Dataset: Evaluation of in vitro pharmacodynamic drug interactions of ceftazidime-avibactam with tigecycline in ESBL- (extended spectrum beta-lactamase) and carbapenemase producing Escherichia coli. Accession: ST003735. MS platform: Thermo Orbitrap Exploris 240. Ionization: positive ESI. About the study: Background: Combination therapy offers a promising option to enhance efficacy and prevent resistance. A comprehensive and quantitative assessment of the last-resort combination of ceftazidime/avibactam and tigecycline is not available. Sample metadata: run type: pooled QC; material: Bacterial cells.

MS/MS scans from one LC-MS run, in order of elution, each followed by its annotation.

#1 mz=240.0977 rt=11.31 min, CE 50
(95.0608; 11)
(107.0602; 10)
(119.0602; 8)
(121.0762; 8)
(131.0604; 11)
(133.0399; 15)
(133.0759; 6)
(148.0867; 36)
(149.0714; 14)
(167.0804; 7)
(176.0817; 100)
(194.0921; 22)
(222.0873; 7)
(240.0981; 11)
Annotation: C10H14N3O4+; most likely C10H13N3O4 as [M+H]+. No structure assigned.
Annotated peaks: 95.0608: C5H7N2+ | 107.0602: C6H7N2+ | 119.0602: C7H7N2+ | 121.0762: C7H9N2+ | 131.0604: C8H7N2+ | 133.0399: C7H5N2O+ | 133.0759: C8H9N2+ | 148.0867: C8H10N3+ (C2H4O4 lost) | 149.0714: C8H9N2O+ (C2H5NO3 lost) | 167.0804: C8H11N2O2+ (C2H3NO2 lost) | 176.0817: C9H10N3O+ (CH2O2 + H2O lost) | 194.0921: C9H12N3O2+ (CH2O2 lost) | 222.0873: C10H12N3O3+ (H2O lost) | 240.0981: precursor

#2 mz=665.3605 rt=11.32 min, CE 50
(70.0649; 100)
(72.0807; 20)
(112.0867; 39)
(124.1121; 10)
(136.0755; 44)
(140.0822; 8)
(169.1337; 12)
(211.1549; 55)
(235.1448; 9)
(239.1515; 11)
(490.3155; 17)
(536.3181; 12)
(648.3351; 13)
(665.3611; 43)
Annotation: C30H49N8O9+; most likely C30H48N8O9 as [M+H]+. No structure assigned.
Annotated peaks: 70.0649: C4H8N+ | 72.0807: C4H10N+ | 112.0867: C5H10N3+ | 124.1121: C8H14N+ | 136.0755: C8H10NO+ | 140.0822: C6H10N3O+ | 169.1337: C9H17N2O+ | 211.1549: C10H19N4O+ | 235.1448: C13H19N2O2+ | 239.1515: C13H21NO3+• | 536.3181: C25H42N7O6+ | 648.3351: C30H46N7O9+ (NH3 lost) | 665.3611: precursor
Candidates for C30H48N8O9 [M+H]+, with the chance of each: CC(C)C(NC(=O)C(N)CCCNC(=N)N)C(=O)NC(Cc1ccc(O)cc1)C(=O)NC(C(=O)NC(CCC(=O)O)C(=O)O)C(C)C (in silico), p=19% | other, p=81%

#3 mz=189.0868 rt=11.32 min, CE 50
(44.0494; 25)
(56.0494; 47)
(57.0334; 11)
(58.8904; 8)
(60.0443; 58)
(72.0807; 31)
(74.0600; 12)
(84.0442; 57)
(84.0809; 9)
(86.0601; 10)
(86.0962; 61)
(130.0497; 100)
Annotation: The ion is C7H13N2O4+.
Annotated peaks: 44.0494: C2H6N+ | 56.0494: C3H6N+ | 57.0334: C3H5O+ | 60.0443: C2H6NO+ | 72.0807: C4H10N+ | 74.0600: C3H8NO+ | 84.0442: C4H6NO+ | 84.0809: C5H10N+ | 86.0601: C4H8NO+ | 86.0962: C5H12N+ | 130.0497: C5H8NO3+ (C2H5NO lost)
Candidates for C7H12N2O4 [M+H]+, with the chance of each: Aceglutamide, CC(=O)NC(CCC(N)=O)C(=O)O, p=29% | 5-acetamido-2-amino-5-oxopentanoic acid, CC(=O)NC(=O)CCC(N)C(=O)O, p=11% | 2-(methyliminomethylamino)pentanedioic acid, CN=CNC(CCC(=O)O)C(=O)O, p=3% | other, p=57%

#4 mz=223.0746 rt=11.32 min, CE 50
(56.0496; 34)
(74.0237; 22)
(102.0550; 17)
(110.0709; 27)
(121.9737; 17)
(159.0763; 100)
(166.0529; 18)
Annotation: C7H15N2O4S+; most likely C7H14N2O4S as [M+H]+. No structure assigned. Likely class: Carboxylic acids and derivatives.
Annotated peaks: 56.0496: C3H6N+ | 74.0237: C2H4NO2+ | 102.0550: C4H8NO2+ | 159.0763: C6H11N2O3+ (CH4OS lost) | 166.0529: C5H12NO3S+ (C2H3NO lost)

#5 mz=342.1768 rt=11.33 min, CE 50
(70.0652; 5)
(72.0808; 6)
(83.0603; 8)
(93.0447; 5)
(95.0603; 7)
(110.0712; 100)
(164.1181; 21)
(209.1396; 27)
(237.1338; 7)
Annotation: C14H24N5O5+; most likely C14H23N5O5 as [M+H]+. No structure assigned. Likely class: Polypeptides.
Annotated peaks: 70.0652: C4H8N+ | 72.0808: C4H10N+ | 83.0603: C4H7N2+ | 93.0447: C5H5N2+ | 95.0603: C5H7N2+ | 110.0712: C5H8N3+ | 164.1181: C9H14N3+ | 209.1396: C10H17N4O+ | 237.1338: C11H17N4O2+
Candidates for C14H23N5O5 [M+H]+, with the chance of each: CC(C)C(NC(=O)C(N)Cc1cnc[nH]1)C(=O)NC(CO)C(=O)O, p=48% | other, p=52%

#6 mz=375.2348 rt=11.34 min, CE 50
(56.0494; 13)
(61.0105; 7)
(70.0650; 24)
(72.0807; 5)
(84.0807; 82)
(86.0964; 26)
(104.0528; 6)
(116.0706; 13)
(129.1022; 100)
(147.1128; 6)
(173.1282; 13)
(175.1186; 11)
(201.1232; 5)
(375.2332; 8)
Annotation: C15H31N6O5+; most likely C15H30N6O5 as [M+H]+. No structure assigned. Likely class: Polypeptides.
Annotated peaks: 56.0494: C3H6N+ | 70.0650: C4H8N+ | 72.0807: C4H10N+ | 84.0807: C5H10N+ | 86.0964: C5H12N+ | 116.0706: C5H10NO2+ | 129.1022: C6H13N2O+ | 147.1128: C6H15N2O2+ | 173.1282: C8H17N2O2+ | 175.1186: C6H15N4O2+ | 201.1232: C9H17N2O3+ | 375.2332: precursor

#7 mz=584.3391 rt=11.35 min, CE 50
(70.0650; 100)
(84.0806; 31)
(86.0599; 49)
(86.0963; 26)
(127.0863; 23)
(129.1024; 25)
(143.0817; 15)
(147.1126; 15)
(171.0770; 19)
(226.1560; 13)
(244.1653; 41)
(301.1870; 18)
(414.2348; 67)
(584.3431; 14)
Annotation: C26H46N7O8+; most likely C26H45N7O8 as [M+H]+. No structure assigned.
Annotated peaks: 70.0650: C4H8N+ | 84.0806: C5H10N+ | 86.0599: C4H8NO+ | 86.0963: C5H12N+ | 127.0863: C6H11N2O+ | 129.1024: C6H13N2O+ | 143.0817: C6H11N2O2+ | 147.1126: C6H15N2O2+ | 171.0770: C7H11N2O3+ | 244.1653: C11H22N3O3+ | 301.1870: C13H25N4O4+ | 414.2348: C18H32N5O6+ | 584.3431: precursor

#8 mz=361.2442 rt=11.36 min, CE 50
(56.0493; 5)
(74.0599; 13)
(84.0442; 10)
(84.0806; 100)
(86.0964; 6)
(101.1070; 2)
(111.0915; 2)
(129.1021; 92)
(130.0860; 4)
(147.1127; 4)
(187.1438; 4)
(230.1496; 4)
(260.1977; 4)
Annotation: C16H33N4O5+; most likely C16H32N4O5 as [M+H]+. No structure assigned.
Annotated peaks: 56.0493: C3H6N+ | 74.0599: C3H8NO+ | 84.0442: C4H6NO+ | 84.0806: C5H10N+ | 86.0964: C5H12N+ | 129.1021: C6H13N2O+
Candidates for C16H32N4O5 [M+H]+, with the chance of each: Thr-Lys-Leu, CC(C)CC(NC(=O)C(CCCCN)NC(=O)C(N)C(C)O)C(=O)O, p=27% | Thr-Lys-Ile, CCC(C)C(NC(=O)C(CCCCN)NC(=O)C(N)C(C)O)C(=O)O, p=5% | other, p=68%

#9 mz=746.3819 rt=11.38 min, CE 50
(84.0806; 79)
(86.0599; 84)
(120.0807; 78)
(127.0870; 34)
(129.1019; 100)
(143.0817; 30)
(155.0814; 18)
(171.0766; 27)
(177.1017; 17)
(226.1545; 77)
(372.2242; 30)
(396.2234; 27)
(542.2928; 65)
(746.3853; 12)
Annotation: C34H52N9O10+; most likely C34H51N9O10 as [M+H]+. No structure assigned.
Annotated peaks: 84.0806: C5H10N+ | 86.0599: C4H8NO+ | 120.0807: C8H10N+ | 127.0870: C6H11N2O+ | 129.1019: C6H13N2O+ | 143.0817: C6H11N2O2+ | 155.0814: C7H11N2O2+ | 171.0766: C7H11N2O3+ | 177.1017: C10H13N2O+ | 226.1545: C11H20N3O2+ | 542.2928: C23H40N7O8+ | 746.3853: precursor
Candidates for C34H51N9O10 [M+H]+, with the chance of each: CC(NC(=O)CNC(=O)C(CCCCN)NC(=O)C1CCCN1C(=O)CNC(=O)C1CC(O)CN1C(=O)C(Cc1ccccc1)NC(=O)CN)C(=O)O (in silico), p=15% | other, p=85%

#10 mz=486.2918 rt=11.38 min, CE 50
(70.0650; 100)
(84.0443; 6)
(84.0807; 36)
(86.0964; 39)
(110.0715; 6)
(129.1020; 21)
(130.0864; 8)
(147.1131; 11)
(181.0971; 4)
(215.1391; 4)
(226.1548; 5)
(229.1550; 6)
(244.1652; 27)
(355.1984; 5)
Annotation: C22H40N5O7+; most likely C22H39N5O7 as [M+H]+. No structure assigned.
Annotated peaks: 70.0650: C4H8N+ | 84.0443: C4H6NO+ | 84.0807: C5H10N+ | 86.0964: C5H12N+ | 110.0715: C5H8N3+ | 129.1020: C6H13N2O+ | 130.0864: C6H12NO2+ | 147.1131: C6H15N2O2+ | 215.1391: C10H19N2O3+ | 226.1548: C11H20N3O2+ | 229.1550: C11H21N2O3+ | 244.1652: C11H22N3O3+

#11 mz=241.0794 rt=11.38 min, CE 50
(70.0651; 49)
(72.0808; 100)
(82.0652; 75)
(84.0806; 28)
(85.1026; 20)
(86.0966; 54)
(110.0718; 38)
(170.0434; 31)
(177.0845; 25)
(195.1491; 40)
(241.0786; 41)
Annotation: The ion is C8H14N2NaO5+. Likely class: Carboxylic acids and derivatives.
Annotated peaks: 70.0651: C4H8N+ | 72.0808: C4H10N+ | 82.0652: C5H8N+ | 84.0806: C5H10N+ | 86.0966: C5H12N+ | 241.0786: precursor
Candidates for C8H14N2O5 [M+Na]+, with the chance of each: Alanine glutamate, CC(N)C(=O)NC(CCC(=O)O)C(=O)O, p=24% | other, p=76%

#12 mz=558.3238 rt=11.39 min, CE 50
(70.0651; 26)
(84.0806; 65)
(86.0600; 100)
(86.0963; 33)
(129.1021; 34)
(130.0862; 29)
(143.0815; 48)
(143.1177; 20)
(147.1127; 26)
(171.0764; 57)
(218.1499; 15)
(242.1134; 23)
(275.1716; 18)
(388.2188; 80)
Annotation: C24H44N7O8+; most likely C24H43N7O8 as [M+H]+. No structure assigned.
Annotated peaks: 70.0651: C4H8N+ | 84.0806: C5H10N+ | 86.0600: C4H8NO+ | 86.0963: C5H12N+ | 129.1021: C6H13N2O+ | 130.0862: C6H12NO2+ | 143.0815: C6H11N2O2+ | 143.1177: C7H15N2O+ | 147.1127: C6H15N2O2+ | 171.0764: C7H11N2O3+ | 218.1499: C9H20N3O3+ | 242.1134: C10H16N3O4+ | 275.1716: C11H23N4O4+ | 388.2188: C16H30N5O6+

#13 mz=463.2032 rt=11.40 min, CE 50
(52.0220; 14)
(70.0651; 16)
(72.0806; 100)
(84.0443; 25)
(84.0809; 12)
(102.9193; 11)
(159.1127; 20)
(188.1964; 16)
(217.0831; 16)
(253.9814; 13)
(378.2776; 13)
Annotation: C18H31N4O10+; most likely C18H30N4O10 as [M+H]+. No structure assigned.
Annotated peaks: 70.0651: C4H8N+ | 72.0806: C4H10N+ | 84.0443: C4H6NO+ | 84.0809: C5H10N+ | 159.1127: C7H15N2O2+

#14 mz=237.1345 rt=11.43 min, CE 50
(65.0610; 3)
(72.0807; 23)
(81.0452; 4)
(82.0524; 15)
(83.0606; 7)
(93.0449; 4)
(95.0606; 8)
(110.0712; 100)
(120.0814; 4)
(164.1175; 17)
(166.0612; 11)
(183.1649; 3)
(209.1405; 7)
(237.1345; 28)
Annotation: The ion is C11H17N4O2+. Likely class: Carboxylic acids and derivatives.
Annotated peaks: 72.0807: C4H10N+ | 83.0606: C4H7N2+ | 93.0449: C5H5N2+ | 95.0606: C5H7N2+ | 110.0712: C5H8N3+ | 120.0814: C8H10N+ | 164.1175: C9H14N3+ (C2H3NO2 lost) | 166.0612: C7H8N3O2+ (C4H9N lost) | 237.1345: precursor

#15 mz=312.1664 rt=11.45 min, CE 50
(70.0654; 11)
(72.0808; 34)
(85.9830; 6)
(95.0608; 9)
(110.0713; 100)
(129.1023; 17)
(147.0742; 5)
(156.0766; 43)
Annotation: C13H22N5O4+; most likely C13H21N5O4 as [M+H]+. No structure assigned.
Annotated peaks: 70.0654: C4H8N+ | 72.0808: C4H10N+ | 95.0608: C5H7N2+ | 110.0713: C5H8N3+ | 129.1023: C6H13N2O+ | 156.0766: C6H10N3O2+
Candidates for C13H21N5O4 [M+H]+, with the chance of each: CC(C)C(NC(=O)CN)C(=O)NC(Cc1cnc[nH]1)C(=O)O, p=46% | other, p=54%

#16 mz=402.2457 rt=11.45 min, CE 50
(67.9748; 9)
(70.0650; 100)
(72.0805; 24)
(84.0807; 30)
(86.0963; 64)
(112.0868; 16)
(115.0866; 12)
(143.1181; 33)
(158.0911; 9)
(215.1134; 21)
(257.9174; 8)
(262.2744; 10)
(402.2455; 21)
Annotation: C16H32N7O5+; most likely C16H31N7O5 as [M+H]+. No structure assigned.
Annotated peaks: 70.0650: C4H8N+ | 72.0805: C4H10N+ | 84.0807: C5H10N+ | 86.0963: C5H12N+ | 112.0868: C5H10N3+ | 115.0866: C5H11N2O+ | 143.1181: C7H15N2O+ | 215.1134: C8H15N4O3+ | 402.2455: precursor

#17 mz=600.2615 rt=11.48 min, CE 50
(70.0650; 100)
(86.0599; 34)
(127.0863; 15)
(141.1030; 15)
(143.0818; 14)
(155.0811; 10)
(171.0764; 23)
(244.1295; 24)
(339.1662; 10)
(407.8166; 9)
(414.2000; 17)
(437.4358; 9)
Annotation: C24H38N7O11+; most likely C24H37N7O11 as [M+H]+. No structure assigned.
Annotated peaks: 70.0650: C4H8N+ | 86.0599: C4H8NO+ | 127.0863: C6H11N2O+ | 141.1030: C7H13N2O+ | 143.0818: C6H11N2O2+ | 155.0811: C7H11N2O2+ | 171.0764: C7H11N2O3+ | 339.1662: C15H23N4O5+

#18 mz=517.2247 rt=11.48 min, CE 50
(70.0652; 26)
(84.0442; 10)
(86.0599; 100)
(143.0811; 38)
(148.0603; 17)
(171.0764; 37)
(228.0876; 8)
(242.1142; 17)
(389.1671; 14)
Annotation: C20H33N6O10+; most likely C20H32N6O10 as [M+H]+. No structure assigned. Likely class: Carboxylic acids and derivatives.
Annotated peaks: 70.0652: C4H8N+ | 84.0442: C4H6NO+ | 86.0599: C4H8NO+ | 143.0811: C6H11N2O2+ | 148.0603: C5H10NO4+ | 171.0764: C7H11N2O3+ | 228.0876: C11H10N5O+ | 389.1671: C15H25N4O8+

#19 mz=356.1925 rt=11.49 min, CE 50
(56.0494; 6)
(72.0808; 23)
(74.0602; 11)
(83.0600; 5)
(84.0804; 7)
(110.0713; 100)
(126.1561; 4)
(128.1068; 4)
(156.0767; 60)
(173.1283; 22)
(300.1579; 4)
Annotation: C15H26N5O5+; most likely C15H25N5O5 as [M+H]+. No structure assigned. Likely class: Polypeptides.
Annotated peaks: 56.0494: C3H6N+ | 72.0808: C4H10N+ | 74.0602: C3H8NO+ | 83.0600: C4H7N2+ | 84.0804: C5H10N+ | 110.0713: C5H8N3+ | 128.1068: C7H14NO+ | 156.0767: C6H10N3O2+ | 173.1283: C8H17N2O2+
Candidates for C15H25N5O5 [M+H]+, with the chance of each: CC(C)C(NC(=O)C(N)C(C)O)C(=O)NC(Cc1cnc[nH]1)C(=O)O, p=47% | other, p=53%

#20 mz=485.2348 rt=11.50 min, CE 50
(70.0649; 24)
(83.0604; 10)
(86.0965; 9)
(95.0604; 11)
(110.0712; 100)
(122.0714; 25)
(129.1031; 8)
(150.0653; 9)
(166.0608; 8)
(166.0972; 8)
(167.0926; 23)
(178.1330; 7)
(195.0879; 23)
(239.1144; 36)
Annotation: The ion is C20H33N6O8+. Likely class: Polypeptides.
Annotated peaks: 70.0649: C4H8N+ | 83.0604: C4H7N2+ | 86.0965: C5H12N+ | 95.0604: C5H7N2+ | 110.0712: C5H8N3+ | 122.0714: C6H8N3+ | 129.1031: C6H13N2O+ | 150.0653: C7H8N3O+ | 166.0608: C7H8N3O2+ | 166.0972: C8H12N3O+ | 167.0926: C7H11N4O+ | 178.1330: C10H16N3+ | 195.0879: C8H11N4O2+ | 239.1144: C10H15N4O3+
